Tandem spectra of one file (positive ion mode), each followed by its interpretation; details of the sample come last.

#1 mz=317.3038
dominant | 57.034 [C3H5O+]; 75.044 [C3H7O2+]; 93.055 [C3H9O3+]; 57.070 [C4H9+]; 71.086 [C5H11+]
intermediate | 85.101 [C6H13+]; 69.070 [C5H9+]
minor | 97.101 [C7H13+]
Interpretation: Tentative: MG O-16:0 (C19H40O3, [M+H]+). Class: ether monoacylglycerol. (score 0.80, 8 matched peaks). RT = 478 s

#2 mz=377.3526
dominant | 377.353 [C24H45N2O+ (precursor)]; 359.342 [C24H43N2+ (loss of H2O)]
intermediate | 149.107 [C9H13N2+]; 360.345; 345.326 [C23H41N2+ (loss of CH4O)]
minor | 113.071 [C5H9N2O+]; 227.201
Interpretation: Likely formula C24H44N2O ([M+H]+, ion C24H45N2O+). Estimated probability 0.81. RT = 489 s

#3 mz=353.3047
dominant | 73.065 [C4H9O+]; 95.085 [C7H11+]; 81.070 [C6H9+]; 69.070 [C5H9+]; 83.086 [C6H11+]; 97.101 [C7H13+]; 55.055 [C4H7+]
intermediate | 109.101 [C8H13+]; 67.055 [C5H7+]; 245.226; 133.101; 121.101 [C9H13+]; 263.236 [C18H31O+ (loss of C4H10O2)]; 111.117 [C8H15+]
Interpretation: Composition C22H41O3+; not identified further. Likely class: Fatty Acyls. Estimated probability 1.00. RT = 493 s

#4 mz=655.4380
dominant | 311.294 [C20H39O2+]; 312.297
intermediate | 89.060; 133.086; 655.439 [C34H64NaO10+ (precursor)]
Interpretation: Composition C34H64NaO10+; not identified further. This ion alone may not settle the call. Estimated probability 0.91. RT = 509 s

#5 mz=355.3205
dominant | 73.065 [C4H9O+]
intermediate | 265.252 [C18H33O+ (loss of C4H10O2)]; 55.055 [C4H7+]; 95.086 [C7H11+]; 83.086 [C6H11+]; 81.070 [C6H9+]; 247.242; 97.101 [C7H13+]; 69.070 [C5H9+]; 135.117 [C10H15+]; 57.070 [C4H9+]; 121.101 [C9H13+]; 71.086 [C5H11+]; 109.101 [C8H13+]
Interpretation: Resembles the [M+H-H2O]+ spectrum of MG 18:1 (m/z 339.2894); the precursor differs by +CH4. That gives C22H43O3+. The scaffold is a hypothesis. RT = 520 s

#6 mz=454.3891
dominant | 85.028 [C4H5O2+]; 264.268 [C18H34N+]; 454.389 [C27H52NO4+ (precursor)]
intermediate | 60.081 [C3H10N+]; 252.268 [C17H34N+]; 282.279 [C18H36NO+]
minor | 335.341; 265.271; 144.102; 95.085; 82.065; 81.070; 57.070
Interpretation: acylcarnitine; CAR 20:1; C27H51NO4; [M+H]+. RT = 525 s

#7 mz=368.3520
dominant | 324.326 [C21H42NO+ (loss of C2H4O)]; 368.352 [C23H46NO2+ (precursor)]
intermediate | 100.076 [C5H10NO+]; 325.329; 86.096 [C5H12N+]; 72.045 [C3H6NO+]; 294.315 [C20H40N+ (loss of C3H6O2)]; 95.086 [C7H11+]; 69.070 [C5H9+]; 306.315 [C21H40N+ (loss of C2H6O2)]; 81.070 [C6H9+]; 83.086 [C6H11+]
minor | 57.070 [C4H9+]; 109.101 [C8H13+]
Interpretation: Composition C23H46NO2+; not identified further. Estimated probability 0.99. RT = 533 s

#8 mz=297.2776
dominant | 247.242 [C18H31+ (loss of CH6O2)]; 135.117 [C10H15+]; 95.085 [C7H11+]; 121.101 [C9H13+]; 97.101 [C7H13+]; 69.070 [C5H9+]; 81.070 [C6H9+]; 109.101 [C8H13+]; 83.086 [C6H11+]; 57.070 [C4H9+]; 265.252 [C18H33O+ (loss of CH4O)]; 71.086 [C5H11+]; 149.133 [C11H17+]; 93.070 [C7H9+]
Interpretation: Composition C19H37O2+; not identified further. Likely class: Fatty Acyls. Estimated probability 1.00. RT = 542 s

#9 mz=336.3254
dominant | 336.325 [C22H42NO+ (precursor)]
intermediate | 70.065 [C4H8N+]
minor | 100.076 [C5H10NO+]; 318.316 [C22H40N+ (loss of H2O)]; 95.085 [C7H11+]; 81.070 [C6H9+]; 69.070 [C5H9+]; 67.055 [C5H7+]; 83.086 [C6H11+]; 126.091 [C7H12NO+]; 308.330 [C21H42N+ (loss of CO)]; 55.055 [C4H7+]; 72.081 [C4H10N+]; 109.101 [C8H13+]
Interpretation: Likely formula C22H41NO ([M+H]+, ion C22H42NO+). Estimated probability 0.81. RT = 545 s

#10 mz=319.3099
dominant | 319.310 [C21H39N2+ (precursor)]
intermediate | 137.107 [C8H13N2+]
minor | 304.286 [C20H36N2+•]; 136.100
Interpretation: Composition C21H39N2+; not identified further. Estimated probability 1.00. RT = 553 s

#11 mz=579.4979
dominant | 95.086 [C7H11+]; 83.086 [C6H11+]; 97.101 [C7H13+]; 69.070 [C5H9+]; 81.070 [C6H9+]; 109.101 [C8H13+]; 263.236 [C18H31O+]; 245.226 [C18H29+]; 111.117 [C8H15+]; 123.117 [C9H15+]; 121.101 [C9H13+]; 67.055 [C5H7+]; 161.133 [C12H17+]; 147.117 [C11H15+]
Interpretation: Tentative composition C36H67O5+. This ion alone may not settle the call. Estimated probability 0.83. RT = 560 s

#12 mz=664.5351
dominant | 227.201 [C14H27O2+]
intermediate | 199.169 [C12H23O2+]; 255.232 [C16H31O2+]; 228.204
Interpretation: Likely formula C36H70O9 ([M+NH4]+, ion C36H74NO9+). Estimated probability 0.93. RT = 564 s.
Possible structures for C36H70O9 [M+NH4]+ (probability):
  0.30 CCCCCCCCCCCC(=O)OCCOCCOCCOCCOCCOCCOC(=O)CCCCCCCCCCC
  0.70 something else

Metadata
Species: Homo sapiens
Instrument: Q Exactive
Study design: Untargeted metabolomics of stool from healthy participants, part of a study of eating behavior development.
Material: stool
Extract: ethanol-water (9:1)
Clinical group: healthy
Method: C18 RP-UHPLC, Q Exactive, positive mode
Dataset: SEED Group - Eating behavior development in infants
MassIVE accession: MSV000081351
